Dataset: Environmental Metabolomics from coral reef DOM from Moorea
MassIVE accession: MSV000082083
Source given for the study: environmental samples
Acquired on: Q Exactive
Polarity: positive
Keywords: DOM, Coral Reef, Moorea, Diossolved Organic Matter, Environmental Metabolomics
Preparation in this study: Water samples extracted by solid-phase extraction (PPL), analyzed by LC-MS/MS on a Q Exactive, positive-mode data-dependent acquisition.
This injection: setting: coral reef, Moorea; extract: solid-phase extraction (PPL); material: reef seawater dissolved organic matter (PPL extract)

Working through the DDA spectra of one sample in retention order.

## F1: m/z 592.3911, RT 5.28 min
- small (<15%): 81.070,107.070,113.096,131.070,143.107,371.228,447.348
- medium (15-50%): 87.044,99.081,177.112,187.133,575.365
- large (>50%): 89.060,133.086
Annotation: Ion C26H58NO13+, likely [M+NH4]+ of C26H54O13; structure open. Likely class: Organooxygen compounds.
Assigned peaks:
575.365 C26H55O13+
371.228 C16H35O9+
187.133 C10H19O3+
177.112 C8H17O4+
143.107 C8H15O2+
133.086 C6H13O3+
131.070 C6H11O3+
107.070 C4H11O3+
99.081 C6H11O+
89.060 C4H9O2+
87.044 C4H7O2+
81.070 C6H9+

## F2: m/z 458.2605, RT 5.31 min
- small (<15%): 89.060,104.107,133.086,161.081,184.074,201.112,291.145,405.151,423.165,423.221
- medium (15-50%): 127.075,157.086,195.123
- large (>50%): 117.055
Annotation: Ion C19H40NO11+, likely [M+NH4]+ of C19H36O11; structure open.
Assigned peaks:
201.112 C10H17O4+
195.123 C8H19O5+
184.074 C9H12O4+•
161.081 C7H13O4+
157.086 C8H13O3+
133.086 C6H13O3+
127.075 C7H11O2+
117.055 C5H9O3+
89.060 C4H9O2+

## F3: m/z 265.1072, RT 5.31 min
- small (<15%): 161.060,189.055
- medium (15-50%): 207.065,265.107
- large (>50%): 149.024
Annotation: The ion is C14H17O5+.
Assigned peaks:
265.107 precursor
207.065 C11H11O4+
189.055 C11H9O3+
161.060 C10H9O2+
149.024 C8H5O3+

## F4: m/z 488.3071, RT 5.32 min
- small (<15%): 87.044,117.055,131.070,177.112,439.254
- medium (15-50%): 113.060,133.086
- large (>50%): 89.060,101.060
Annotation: Ion C21H46NO11+, likely [M+NH4]+ of C21H42O11; structure open.
Assigned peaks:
439.254 C20H39O10+
177.112 C8H17O4+
133.086 C6H13O3+
113.060 C6H9O2+
101.060 C5H9O2+
89.060 C4H9O2+
87.044 C4H7O2+

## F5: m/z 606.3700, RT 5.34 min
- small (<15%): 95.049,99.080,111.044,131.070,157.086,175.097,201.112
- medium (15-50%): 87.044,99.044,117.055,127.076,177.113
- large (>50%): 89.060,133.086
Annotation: Ion C26H56NO14+, likely [M+NH4]+ of C26H52O14; structure open.
Assigned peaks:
201.112 C10H17O4+
177.113 C8H17O4+
175.097 C8H15O4+
157.086 C8H13O3+
133.086 C6H13O3+
131.070 C6H11O3+
127.076 C7H11O2+
117.055 C5H9O3+
111.044 C6H7O2+
99.080 C6H11O+
99.044 C5H7O2+
95.049 C6H7O+
89.060 C4H9O2+
87.044 C4H7O2+

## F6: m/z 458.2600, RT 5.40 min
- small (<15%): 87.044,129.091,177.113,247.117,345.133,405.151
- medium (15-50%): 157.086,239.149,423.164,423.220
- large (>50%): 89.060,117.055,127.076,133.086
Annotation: Ion C19H40NO11+, likely [M+NH4]+ of C19H36O11; structure open.
Assigned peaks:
239.149 C10H23O6+
177.113 C8H17O4+
157.086 C8H13O3+
133.086 C6H13O3+
129.091 C7H13O2+
127.076 C7H11O2+
117.055 C5H9O3+
89.060 C4H9O2+
87.044 C4H7O2+

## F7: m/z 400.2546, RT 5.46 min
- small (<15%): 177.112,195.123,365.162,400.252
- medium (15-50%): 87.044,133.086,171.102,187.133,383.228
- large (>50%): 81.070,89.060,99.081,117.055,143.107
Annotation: Ion C17H38NO9+, likely [M+NH4]+ of C17H34O9; structure open.
Assigned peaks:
400.252 precursor
383.228 C17H35O9+
195.123 C8H19O5+
187.133 C10H19O3+
177.112 C8H17O4+
171.102 C9H15O3+
143.107 C8H15O2+
133.086 C6H13O3+
117.055 C5H9O3+
99.081 C6H11O+
89.060 C4H9O2+
87.044 C4H7O2+
81.070 C6H9+

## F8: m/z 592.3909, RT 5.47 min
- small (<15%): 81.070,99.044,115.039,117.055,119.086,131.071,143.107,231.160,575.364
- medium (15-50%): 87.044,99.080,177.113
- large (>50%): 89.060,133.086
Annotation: Ion C26H58NO13+, likely [M+NH4]+ of C26H54O13; structure open.
Assigned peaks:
575.364 C26H55O13+
231.160 C12H23O4+
177.113 C8H17O4+
143.107 C8H15O2+
133.086 C6H13O3+
131.071 C6H11O3+
119.086 C9H11+
117.055 C5H9O3+
115.039 C5H7O3+
99.080 C6H11O+
99.044 C5H7O2+
89.060 C4H9O2+
87.044 C4H7O2+
81.070 C6H9+

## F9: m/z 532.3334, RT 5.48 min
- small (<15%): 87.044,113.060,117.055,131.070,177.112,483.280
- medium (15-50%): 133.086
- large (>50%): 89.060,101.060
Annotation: Ion C23H50NO12+, likely [M+NH4]+ of C23H46O12; structure open.
Possible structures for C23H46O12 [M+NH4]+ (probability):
COC(=O)CCCOCCOCCOCCOCCOCCOCCOCCOCCOCCO (in silico) (4%)
CCOC(=O)CCOCCOCCOCCOCCOCCOCCOCCOCCOCCO (4%)
OCCOCCOCCOCCOCCOCCOCCOCCOCCOCCOCC1CO1 (3%)
something else (89%)
Assigned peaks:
483.280 C22H43O11+
177.112 C8H17O4+
133.086 C6H13O3+
117.055 C5H9O3+
113.060 C6H9O2+
101.060 C5H9O2+
89.060 C4H9O2+
87.044 C4H7O2+

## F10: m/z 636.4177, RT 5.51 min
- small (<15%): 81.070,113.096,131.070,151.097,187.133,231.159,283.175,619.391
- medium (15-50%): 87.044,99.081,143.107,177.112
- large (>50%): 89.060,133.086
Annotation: Ion C28H62NO14+, likely [M+NH4]+ of C28H58O14; structure open.
Assigned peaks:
619.391 C28H59O14+
231.159 C12H23O4+
187.133 C10H19O3+
177.112 C8H17O4+
143.107 C8H15O2+
133.086 C6H13O3+
131.070 C6H11O3+
99.081 C6H11O+
89.060 C4H9O2+
87.044 C4H7O2+
81.070 C6H9+

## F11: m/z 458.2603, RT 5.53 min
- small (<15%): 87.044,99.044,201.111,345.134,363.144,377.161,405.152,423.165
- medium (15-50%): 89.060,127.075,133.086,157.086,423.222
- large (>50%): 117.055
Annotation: Ion C19H40NO11+, likely [M+NH4]+ of C19H36O11; structure open.
Assigned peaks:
423.222 C19H35O10+
201.111 C10H17O4+
157.086 C8H13O3+
133.086 C6H13O3+
127.075 C7H11O2+
117.055 C5H9O3+
99.044 C5H7O2+
89.060 C4H9O2+
87.044 C4H7O2+

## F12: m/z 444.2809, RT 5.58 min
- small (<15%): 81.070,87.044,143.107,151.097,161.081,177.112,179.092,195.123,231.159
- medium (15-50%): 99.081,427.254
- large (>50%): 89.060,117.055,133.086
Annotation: Ion C19H42NO10+, likely [M+NH4]+ of C19H38O10; structure open.
Assigned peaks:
427.254 C19H39O10+
231.159 C12H23O4+
195.123 C8H19O5+
179.092 C7H15O5+
177.112 C8H17O4+
161.081 C7H13O4+
151.097 C6H15O4+
143.107 C8H15O2+
133.086 C6H13O3+
117.055 C5H9O3+
99.081 C6H11O+
89.060 C4H9O2+
87.044 C4H7O2+
81.070 C6H9+
